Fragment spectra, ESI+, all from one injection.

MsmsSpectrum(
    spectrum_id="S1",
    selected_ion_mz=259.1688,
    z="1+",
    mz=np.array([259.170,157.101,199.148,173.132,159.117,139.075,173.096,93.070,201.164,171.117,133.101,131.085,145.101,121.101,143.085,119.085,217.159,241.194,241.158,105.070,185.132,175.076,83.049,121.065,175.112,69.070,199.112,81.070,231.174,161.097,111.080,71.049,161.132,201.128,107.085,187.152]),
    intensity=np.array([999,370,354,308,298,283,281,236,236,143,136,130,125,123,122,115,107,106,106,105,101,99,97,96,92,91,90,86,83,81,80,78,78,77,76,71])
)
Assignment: Fragment formulas: 199.148 C15H19+, 173.132 C13H17+, 157.101 C12H13+. Composition C17H23O2+; not identified further. Retention time: 4.0 min.

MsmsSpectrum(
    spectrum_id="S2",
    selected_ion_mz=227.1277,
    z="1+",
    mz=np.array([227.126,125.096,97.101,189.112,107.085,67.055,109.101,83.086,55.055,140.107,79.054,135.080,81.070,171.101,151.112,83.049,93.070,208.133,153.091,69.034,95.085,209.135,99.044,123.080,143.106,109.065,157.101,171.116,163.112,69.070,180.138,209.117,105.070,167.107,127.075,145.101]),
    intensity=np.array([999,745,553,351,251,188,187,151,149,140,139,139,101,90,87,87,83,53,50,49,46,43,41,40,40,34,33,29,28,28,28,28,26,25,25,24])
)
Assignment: Peaks explained: 125.096 C8H13O+, 97.101 C7H13+. Composition C12H19O4+; not identified further. Retention time: 4.0 min.

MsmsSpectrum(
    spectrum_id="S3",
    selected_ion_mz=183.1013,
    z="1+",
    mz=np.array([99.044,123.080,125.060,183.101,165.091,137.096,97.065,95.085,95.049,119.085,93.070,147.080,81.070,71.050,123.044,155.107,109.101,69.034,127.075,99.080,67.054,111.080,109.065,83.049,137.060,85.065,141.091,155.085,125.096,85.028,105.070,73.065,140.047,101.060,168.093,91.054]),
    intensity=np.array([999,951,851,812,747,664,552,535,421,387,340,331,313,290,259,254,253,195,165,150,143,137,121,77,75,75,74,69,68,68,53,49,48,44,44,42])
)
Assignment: Fragments: 165.091 C10H13O2+, 137.096 C9H13O+, 125.060 C7H9O2+, 123.080 C8H11O+, 99.044 C5H7O2+, 97.065 C6H9O+. Composition C10H15O3+; not identified further. Retention time: 4.1 min.

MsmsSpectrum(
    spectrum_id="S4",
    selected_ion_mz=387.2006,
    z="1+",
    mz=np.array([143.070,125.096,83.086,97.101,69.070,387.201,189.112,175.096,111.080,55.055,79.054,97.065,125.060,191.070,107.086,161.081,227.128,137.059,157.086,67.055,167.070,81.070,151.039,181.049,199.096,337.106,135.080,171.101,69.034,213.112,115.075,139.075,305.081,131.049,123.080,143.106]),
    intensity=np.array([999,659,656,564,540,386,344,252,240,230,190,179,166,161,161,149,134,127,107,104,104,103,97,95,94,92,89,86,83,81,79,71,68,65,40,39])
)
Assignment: Composition C19H31O8+; not identified further. Retention time: 4.1 min.

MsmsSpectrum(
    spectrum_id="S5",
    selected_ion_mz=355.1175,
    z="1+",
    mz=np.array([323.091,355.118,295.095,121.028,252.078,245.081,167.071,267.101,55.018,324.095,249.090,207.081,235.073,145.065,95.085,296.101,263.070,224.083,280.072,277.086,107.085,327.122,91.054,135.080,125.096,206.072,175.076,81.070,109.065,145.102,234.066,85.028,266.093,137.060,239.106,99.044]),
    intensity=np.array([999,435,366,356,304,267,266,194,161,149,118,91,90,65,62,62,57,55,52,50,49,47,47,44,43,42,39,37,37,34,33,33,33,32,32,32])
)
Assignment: Likely formula C20H18O6 ([M+H]+, ion C20H19O6+). Retention time: 4.1 min.
Chance of each structure for C20H18O6 [M+H]+: COC1=C(c2ccc(O)cc2)C2(CO2)C(OC)(c2ccc(O)cc2)C1=O, p=7% | 3-Hydroxyterphenyllin, COc1cc(-c2ccc(O)cc2)c(OC)c(O)c1-c1ccc(O)c(O)c1, p=3% | something else, p=90%

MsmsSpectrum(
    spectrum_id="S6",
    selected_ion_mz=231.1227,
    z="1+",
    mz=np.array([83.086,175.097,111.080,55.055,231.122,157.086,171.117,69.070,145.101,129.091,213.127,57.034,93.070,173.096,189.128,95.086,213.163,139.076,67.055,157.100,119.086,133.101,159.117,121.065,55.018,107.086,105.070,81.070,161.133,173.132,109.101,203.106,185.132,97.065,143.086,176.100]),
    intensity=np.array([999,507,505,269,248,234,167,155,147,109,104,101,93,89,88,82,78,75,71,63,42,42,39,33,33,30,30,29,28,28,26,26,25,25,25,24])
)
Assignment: Composition C11H19O5+; not identified further. Retention time: 4.1 min.
Chance of each structure for C11H18O5 [M+H]+: 8-(oxiran-2-ylmethoxy)-8-oxooctanoic acid, O=C(O)CCCCCCC(=O)OCC1CO1, p=17% | something else, p=83%

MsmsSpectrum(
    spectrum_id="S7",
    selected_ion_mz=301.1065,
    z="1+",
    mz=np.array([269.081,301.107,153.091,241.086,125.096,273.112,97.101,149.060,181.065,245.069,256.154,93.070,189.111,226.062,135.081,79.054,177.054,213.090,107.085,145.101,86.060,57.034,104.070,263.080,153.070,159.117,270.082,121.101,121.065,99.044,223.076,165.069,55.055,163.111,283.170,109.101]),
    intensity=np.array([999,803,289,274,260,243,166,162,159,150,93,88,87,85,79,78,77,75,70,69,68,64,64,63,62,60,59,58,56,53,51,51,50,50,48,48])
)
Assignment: Composition C17H17O5+; not identified further. Retention time: 4.1 min.

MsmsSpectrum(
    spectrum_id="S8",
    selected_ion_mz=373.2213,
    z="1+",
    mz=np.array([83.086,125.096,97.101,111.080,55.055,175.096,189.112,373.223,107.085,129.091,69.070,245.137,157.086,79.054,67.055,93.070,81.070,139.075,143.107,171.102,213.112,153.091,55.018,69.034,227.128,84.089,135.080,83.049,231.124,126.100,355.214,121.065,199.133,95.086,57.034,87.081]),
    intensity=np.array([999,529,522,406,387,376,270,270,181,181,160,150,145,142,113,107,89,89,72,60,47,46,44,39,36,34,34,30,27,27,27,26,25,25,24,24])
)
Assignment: Best ion formula, uncertain: C19H33O7+. Retention time: 4.1 min.

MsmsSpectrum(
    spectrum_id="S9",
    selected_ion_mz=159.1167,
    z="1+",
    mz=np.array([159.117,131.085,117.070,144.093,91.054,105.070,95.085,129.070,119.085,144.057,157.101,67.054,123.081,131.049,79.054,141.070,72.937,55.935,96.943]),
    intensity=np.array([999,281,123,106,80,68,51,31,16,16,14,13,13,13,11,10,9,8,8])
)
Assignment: Peaks explained: 131.085 C10H11+, 129.070 C10H9+, 117.070 C9H9+, 105.070 C8H9+, 95.085 C7H11+, 91.054 C7H7+. Composition C12H15+; not identified further. Retention time: 4.1 min.

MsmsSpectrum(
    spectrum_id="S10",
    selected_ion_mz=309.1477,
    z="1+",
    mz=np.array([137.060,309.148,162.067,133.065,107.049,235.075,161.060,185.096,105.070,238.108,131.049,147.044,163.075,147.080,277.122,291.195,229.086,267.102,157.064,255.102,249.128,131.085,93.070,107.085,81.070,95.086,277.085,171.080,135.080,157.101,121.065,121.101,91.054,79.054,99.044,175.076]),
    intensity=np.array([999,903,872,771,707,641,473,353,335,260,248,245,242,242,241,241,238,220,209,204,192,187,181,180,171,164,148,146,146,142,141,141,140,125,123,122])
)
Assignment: Peaks explained: 235.075 C16H11O2+, 185.096 C13H13O+, 161.060 C10H9O2+, 137.060 C8H9O2+, 133.065 C9H9O+, 107.049 C7H7O+. Composition C20H21O3+; not identified further. Retention time: 4.2 min.

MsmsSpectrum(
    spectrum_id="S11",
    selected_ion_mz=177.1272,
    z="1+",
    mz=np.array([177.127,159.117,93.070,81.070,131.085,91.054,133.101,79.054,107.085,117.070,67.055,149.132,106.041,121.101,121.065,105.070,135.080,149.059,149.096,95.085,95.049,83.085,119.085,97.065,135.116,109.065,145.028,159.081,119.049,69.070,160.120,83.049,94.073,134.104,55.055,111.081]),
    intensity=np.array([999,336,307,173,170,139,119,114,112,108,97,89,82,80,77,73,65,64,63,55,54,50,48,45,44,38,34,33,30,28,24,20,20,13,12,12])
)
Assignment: Fragment formulas: 159.117 C12H15+, 131.085 C10H11+, 93.070 C7H9+, 81.070 C6H9+. Composition C12H17O+; not identified further. Retention time: 4.2 min.

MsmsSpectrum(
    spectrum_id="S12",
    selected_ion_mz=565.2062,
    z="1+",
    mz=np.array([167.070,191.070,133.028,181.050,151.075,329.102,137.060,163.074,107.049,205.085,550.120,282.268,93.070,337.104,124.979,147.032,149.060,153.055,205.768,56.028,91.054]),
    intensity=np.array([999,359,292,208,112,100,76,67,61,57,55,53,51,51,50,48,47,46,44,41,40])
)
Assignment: Composition C31H33O10+; not identified further. Retention time: 4.2 min.

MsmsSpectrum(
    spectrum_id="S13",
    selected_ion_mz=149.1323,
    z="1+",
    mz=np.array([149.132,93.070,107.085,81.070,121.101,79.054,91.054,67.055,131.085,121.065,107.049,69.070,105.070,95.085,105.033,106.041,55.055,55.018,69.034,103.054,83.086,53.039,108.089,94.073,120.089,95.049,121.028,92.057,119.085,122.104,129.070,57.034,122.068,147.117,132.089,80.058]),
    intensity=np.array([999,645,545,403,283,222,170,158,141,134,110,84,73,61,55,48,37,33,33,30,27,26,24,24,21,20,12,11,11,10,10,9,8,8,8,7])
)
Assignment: Composition C11H17+; not identified further. Retention time: 4.2 min.

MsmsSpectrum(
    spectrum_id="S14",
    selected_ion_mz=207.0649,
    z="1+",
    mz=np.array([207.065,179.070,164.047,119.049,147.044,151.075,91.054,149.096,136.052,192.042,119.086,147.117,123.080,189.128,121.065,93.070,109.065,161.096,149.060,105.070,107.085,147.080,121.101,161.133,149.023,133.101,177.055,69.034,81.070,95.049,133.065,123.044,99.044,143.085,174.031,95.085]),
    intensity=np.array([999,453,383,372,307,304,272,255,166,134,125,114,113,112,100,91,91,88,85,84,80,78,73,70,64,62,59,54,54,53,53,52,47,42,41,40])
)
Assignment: Composition C11H11O4+; not identified further. Retention time: 4.2 min.

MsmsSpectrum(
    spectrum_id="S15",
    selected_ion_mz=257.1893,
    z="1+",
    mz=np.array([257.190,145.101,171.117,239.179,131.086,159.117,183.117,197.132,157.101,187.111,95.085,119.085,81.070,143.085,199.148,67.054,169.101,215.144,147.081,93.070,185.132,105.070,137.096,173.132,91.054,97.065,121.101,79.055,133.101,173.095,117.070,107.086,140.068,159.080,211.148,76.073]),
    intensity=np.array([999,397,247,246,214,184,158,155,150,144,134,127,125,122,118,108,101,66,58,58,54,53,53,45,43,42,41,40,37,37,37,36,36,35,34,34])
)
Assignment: Composition C18H25O+; not identified further. Retention time: 4.2 min.

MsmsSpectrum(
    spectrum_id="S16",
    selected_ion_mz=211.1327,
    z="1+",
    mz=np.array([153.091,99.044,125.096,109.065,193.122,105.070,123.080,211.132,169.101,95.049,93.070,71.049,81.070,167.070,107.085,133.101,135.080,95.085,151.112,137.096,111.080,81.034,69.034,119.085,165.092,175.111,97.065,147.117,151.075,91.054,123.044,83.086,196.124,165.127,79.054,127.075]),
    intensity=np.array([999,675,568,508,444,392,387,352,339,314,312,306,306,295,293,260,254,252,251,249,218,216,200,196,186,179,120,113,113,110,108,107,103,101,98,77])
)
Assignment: Peaks explained: 153.091 C9H13O2+, 125.096 C8H13O+, 99.044 C5H7O2+. Likely formula C12H18O3 ([M+H]+, ion C12H19O3+). Retention time: 4.2 min.

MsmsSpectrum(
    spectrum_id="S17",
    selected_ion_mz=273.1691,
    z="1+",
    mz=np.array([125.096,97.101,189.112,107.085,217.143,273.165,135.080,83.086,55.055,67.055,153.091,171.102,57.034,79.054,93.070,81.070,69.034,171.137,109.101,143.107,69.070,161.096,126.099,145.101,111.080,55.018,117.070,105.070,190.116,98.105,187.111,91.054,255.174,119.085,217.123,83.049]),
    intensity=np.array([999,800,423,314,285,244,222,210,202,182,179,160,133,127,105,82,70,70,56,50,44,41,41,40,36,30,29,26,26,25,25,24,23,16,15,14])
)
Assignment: Assigned ions: 189.112 C9H17O4+, 125.096 C8H13O+, 97.101 C7H13+. Likely formula C14H24O5 ([M+H]+, ion C14H25O5+). Retention time: 4.2 min.

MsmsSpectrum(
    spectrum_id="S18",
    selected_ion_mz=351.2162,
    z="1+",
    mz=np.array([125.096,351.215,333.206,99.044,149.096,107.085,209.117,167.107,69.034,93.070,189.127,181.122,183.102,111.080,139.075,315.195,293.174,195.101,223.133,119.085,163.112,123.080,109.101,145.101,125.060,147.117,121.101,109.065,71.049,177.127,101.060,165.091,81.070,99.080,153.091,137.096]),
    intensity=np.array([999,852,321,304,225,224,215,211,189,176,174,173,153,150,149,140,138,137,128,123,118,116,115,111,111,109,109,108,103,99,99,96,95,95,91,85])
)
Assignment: Composition C20H31O5+; not identified further. Retention time: 4.3 min.

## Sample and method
Organism or sample type: Homo sapiens
MS platform: Q Exactive
Preparation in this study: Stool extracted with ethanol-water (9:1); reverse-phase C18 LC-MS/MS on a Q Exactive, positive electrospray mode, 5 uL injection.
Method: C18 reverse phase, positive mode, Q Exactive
Time: visit 2
Treatment: sleep restriction/sleep loss
Material: stool
Extract: ethanol-water (9:1)
Data set: ONR Primary - Stool
